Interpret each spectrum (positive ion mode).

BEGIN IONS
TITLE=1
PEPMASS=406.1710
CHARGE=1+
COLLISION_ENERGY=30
85.029 83 C4H5O2+
167.070 999 C9H11O3+
177.055 155 C10H9O3+
209.081 526 C11H13O4+
209.118 48 C12H17O3+
227.092 764 C11H15O5+
227.129 40
END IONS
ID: Ion formula C17H28NO10+; adduct and structure open. Likely class: Organooxygen compounds. Estimated probability 1.00. It comes off at 5.6 min.

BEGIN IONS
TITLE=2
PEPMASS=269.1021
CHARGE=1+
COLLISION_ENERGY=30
57.034 109 C3H5O+
75.044 71 C3H7O2+
145.029 245 C9H5O2+
163.039 44 C9H7O3+
177.055 999 C10H9O3+
180.042 75
193.049 31
195.066 216 C10H11O4+
215.071 24
233.082 24
251.092 25
END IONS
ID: Ion formula C13H17O6+; adduct and structure open. Likely class: Cinnamic acids and derivatives. Estimated probability 1.00. It comes off at 5.2 min.

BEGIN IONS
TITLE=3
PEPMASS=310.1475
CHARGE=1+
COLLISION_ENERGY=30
100.022 45 C4H6NS+
105.000 14
146.027 347 C5H8NO2S+
212.916 15
264.142 12
310.147 999 C16H24NO3S+ (precursor)
END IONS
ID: Ion C16H24NO3S+, likely [M+H]+ of C16H23NO3S; structure open. Likely class: Carboxylic acids and derivatives. Estimated probability 0.98. It comes off at 5.4 min.
Possible structures for C16H23NO3S [M+H]+ (probability): 0.16 CCC(C)(C)c1ccc(OCC2NC(C(=O)O)CS2)cc1 | 0.04 Cc1ccc(C(C)(C)C)c(OCC2NC(C(=O)O)CS2)c1 | 0.80 none of these

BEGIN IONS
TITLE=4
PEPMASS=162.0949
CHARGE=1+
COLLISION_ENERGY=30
55.055 22
60.045 15
67.055 28 C5H7+
69.070 395 C5H9+
72.044 58 C3H6NO+
73.011 28 C3H5S+
82.065 17
87.026 33 C4H7S+
88.022 16
93.070 26 C7H9+
95.086 571 C7H11+
110.097 15
128.107 94 C7H14NO+
129.073 32
134.060 60
162.095 999 C7H16NOS+ (precursor)
END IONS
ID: Ion formula C7H16NOS+; adduct and structure open. Estimated probability 0.99. It comes off at 5.3 min.

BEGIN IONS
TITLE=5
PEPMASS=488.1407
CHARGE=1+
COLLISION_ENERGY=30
60.045 85
68.050 25
84.044 138
102.055 74
120.066 445
130.050 123
131.053 79
147.045 25
148.061 999
175.039 167 C10H7O3+
207.066 486 C11H11O4+
END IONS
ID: Precursor ion composition C20H26NO13+; no structure assigned. It comes off at 5.6 min.

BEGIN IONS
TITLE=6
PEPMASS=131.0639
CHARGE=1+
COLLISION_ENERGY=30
62.915 14
72.081 29 C4H10N+
85.047 34
114.037 27 C5H8NS+
116.040 577
131.064 999 C5H11N2S+ (precursor)
END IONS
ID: Ion C5H11N2S+, likely [M+H]+ of C5H10N2S; structure open. Estimated probability 0.82. It comes off at 5.6 min.

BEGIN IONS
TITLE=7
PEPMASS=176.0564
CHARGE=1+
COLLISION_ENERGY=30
55.055 79 C4H7+
69.070 261 C5H9+
79.054 134 C6H7+
80.983 80 CH5S2+
91.054 36
92.058 75
94.065 27
96.081 999 C6H10N+
119.049 30
120.053 109
128.053 22
148.048 90
176.057 299 C7H14NS2+ (precursor)
END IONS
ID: Ion C7H14NS2+, likely [M+H]+ of C7H13NS2; structure open. Estimated probability 0.92. It comes off at 5.5 min.
Possible structures for C7H13NS2 [M+H]+ (probability): 0.16 CSSCCCCCC#N (in silico) | 0.84 none of these

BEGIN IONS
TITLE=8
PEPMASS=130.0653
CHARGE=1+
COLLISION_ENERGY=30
84.045 22
103.054 29 C8H7+
128.050 5
130.065 999 C9H8N+ (precursor)
END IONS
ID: Ion formula C9H8N+; adduct and structure open. Possibly formed in the source. Estimated probability 0.99. It comes off at 5.3 min.

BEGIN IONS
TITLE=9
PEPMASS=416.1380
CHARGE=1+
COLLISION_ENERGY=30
71.990 38
85.028 42 C4H5O2+
105.033 55 C7H5O+
119.086 30
132.048 999 C5H10NOS+
254.085 58 C12H16NO3S+
END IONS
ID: Ion formula C18H26NO8S+; adduct and structure open. Estimated probability 0.95. It comes off at 5.3 min.

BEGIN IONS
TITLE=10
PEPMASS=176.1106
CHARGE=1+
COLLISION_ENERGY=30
55.055 68 C4H7+
56.050 12
57.070 21 C4H9+
60.044 9
67.054 130 C5H7+
69.070 28 C5H9+
70.073 12
72.045 20 C3H6NO+
79.054 10
81.070 20 C6H9+
82.065 17 C5H8N+
83.086 82 C6H11+
86.060 19 C4H8NO+
87.027 21 C4H7S+
101.042 8
107.085 9
109.101 366 C8H13+
124.112 11
142.123 30 C8H16NO+
176.111 999 C8H18NOS+ (precursor)
END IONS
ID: Ion formula C8H18NOS+; adduct and structure open. Estimated probability 0.97. It comes off at 5.1 min.

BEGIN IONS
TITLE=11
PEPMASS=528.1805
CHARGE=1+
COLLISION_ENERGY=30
130.065 136 C9H8N+
160.076 349 C10H10NO+
172.076 255 C11H10NO+
199.086 36
213.806 67
219.060 57 C11H11N2OS+
231.058 39
249.070 999
289.135 63
366.126 49
END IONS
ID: Ion C26H30N3O7S+, likely [M+H]+ of C26H29N3O7S; structure open. Estimated probability 0.95. It comes off at 5.4 min.

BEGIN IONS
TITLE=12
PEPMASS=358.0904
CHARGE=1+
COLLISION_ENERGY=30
196.037 979 C7H11KNO3+
358.090 999 C13H21KNO8+ (precursor)
END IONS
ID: Ion C13H21KNO8+, likely [M+K]+ of C13H21NO8; structure open. Likely class: Carboxylic acids and derivatives. This ion alone may not settle the call. Estimated probability 0.93. It comes off at 5.1 min.

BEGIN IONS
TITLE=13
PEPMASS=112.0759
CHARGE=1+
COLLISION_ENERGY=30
70.065 999 C4H8N+
END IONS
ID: Ion formula C6H10NO+; adduct and structure open. Estimated probability 0.98. It comes off at 5.1 min.

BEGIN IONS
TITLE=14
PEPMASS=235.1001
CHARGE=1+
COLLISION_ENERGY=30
55.055 184 C4H7+
65.006 22
67.054 44 C5H7+
69.070 26
81.070 71 C6H9+
83.086 38
95.086 71 C7H11+
97.101 275 C7H13+
107.086 86 C8H11+
123.080 67 C8H11O+
125.096 176 C8H13O+
147.044 58
161.099 67 C8H17OS+
189.095 999 C9H17O2S+
217.098 77
235.100 284 C10H19O4S+ (precursor)
END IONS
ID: Ion C10H19O4S+, likely [M+H]+ of C10H18O4S; structure open. Estimated probability 0.98. It comes off at 5.6 min.

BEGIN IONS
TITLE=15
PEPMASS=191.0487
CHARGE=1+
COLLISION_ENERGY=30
76.022 82 C2H6NS+
76.039 124 C2H6NO2+
88.022 999 C3H6NS+
174.022 85 C6H8NO3S+
191.049 184 C6H11N2O3S+ (precursor)
END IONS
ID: Ion C6H11N2O3S+, likely [M+H]+ of C6H10N2O3S; structure open. Likely class: Carboxylic acids and derivatives. Estimated probability 1.00. It comes off at 5.4 min.
Possible structures for C6H10N2O3S [M+H]+ (probability): 0.19 2-[[(4R)-1,3-thiazolidine-4-carbonyl]amino]acetic acid, O=C(O)CNC(=O)C1CSCN1 (in silico) | 0.81 none of these

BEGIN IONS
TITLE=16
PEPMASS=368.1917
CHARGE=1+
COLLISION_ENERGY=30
55.018 52 C3H3O+
69.034 225 C4H5O+
73.029 51 C3H5O2+
81.034 86 C5H5O+
85.029 999 C4H5O2+
87.008 255 C3H3O3+
97.029 282 C5H5O2+
99.044 136 C5H7O2+
105.018 935 C3H5O4+
109.029 277 C6H5O2+
127.039 984 C6H7O3+
129.018 40 C5H5O4+
145.050 472 C6H9O4+
147.029 43 C5H7O5+
159.029 172 C6H7O5+
189.039 61 C7H9O6+
213.040 48
231.050 296
249.061 96
END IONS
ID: Ion C15H30NO9+, likely [M+NH4]+ of C15H26O9; structure open. Likely class: Fatty Acyls. Estimated probability 1.00. It comes off at 5.6 min.
Possible structures for C15H26O9 [M+NH4]+ (probability): 0.18 CCCCCCOC1OC(COC(=O)CC(=O)O)C(O)C(O)C1O (in silico) | 0.82 none of these

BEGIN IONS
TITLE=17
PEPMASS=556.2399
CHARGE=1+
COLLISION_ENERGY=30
129.071 32
131.050 62
137.060 999 C8H9O2+
153.055 115 C8H9O3+
157.065 184 C11H9O+
163.076 121 C10H11O2+
175.075 451 C11H11O2+
187.075 388 C12H11O2+
189.091 542 C12H13O2+
205.087 85
207.103 57
217.086 201 C13H13O3+
263.106 51
270.091 53
271.099 68
279.103 82
283.099 23
291.101 139 C19H15O3+
311.128 392
323.128 312
329.139 34
341.138 468
END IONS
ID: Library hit: COc1cc(C(O)C2COC(c3ccc(OC4OC(CO)C(O)C(O)C4O)c(OC)c3)C2CO)ccc1O; C26H34O12; [M+NH4]+. A positional isomer or stereoisomer could give the same spectrum. Compound class: Lignan glycosides. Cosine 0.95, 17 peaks. It comes off at 5.6 min.

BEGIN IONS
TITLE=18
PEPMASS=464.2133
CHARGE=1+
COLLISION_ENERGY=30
111.044 108 C6H7O2+
127.039 37
135.117 35
145.101 30
163.112 62 C11H15O+
181.122 999 C11H17O2+
199.133 107 C11H19O3+
215.146 26
271.154 52 C14H23O5+
END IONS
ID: Ion C20H34NO11+, likely [M+NH4]+ of C20H30O11; structure open. Estimated probability 0.98. It comes off at 5.4 min.

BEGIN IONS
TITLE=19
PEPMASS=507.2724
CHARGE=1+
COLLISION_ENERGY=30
67.054 156 C5H7+
69.070 66 C5H9+
79.054 110 C6H7+
81.070 198 C6H9+
93.070 138 C7H9+
95.086 200 C7H11+
98.984 147 H4O4P+
105.070 58 C8H9+
107.086 109 C8H11+
109.101 101 C8H13+
119.085 79 C9H11+
121.101 90 C9H13+
133.101 87 C10H13+
135.117 69 C10H15+
147.117 55 C11H15+
149.133 78 C11H17+
155.011 176 C3H8O5P+
173.021 82 C3H10O6P+
214.156 76
261.221 114 C18H29O+
317.248 68 C21H33O2+
335.258 999 C21H35O3+
END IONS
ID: Lipid LPG 18:3 (C24H43O9P, [M+H]+); chains and positions are not fixed. Estimated probability 0.90. It comes off at 5.3 min.

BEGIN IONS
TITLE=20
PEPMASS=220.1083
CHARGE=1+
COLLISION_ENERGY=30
162.056 102 C9H8NO2+
163.063 65
175.087 386 C10H11N2O+
203.082 876 C11H11N2O2+
220.108 999 C11H14N3O2+ (precursor)
END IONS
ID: Ion formula C11H14N3O2+; adduct and structure open. Estimated probability 0.98. It comes off at 5.4 min.

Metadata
Organism: Arabidopsis thaliana
Instrument: Thermo Q Exactive HF hybrid Orbitrap
Sample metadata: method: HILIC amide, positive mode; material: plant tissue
Project: Arabidopsis Nit1 knockout metabolomics
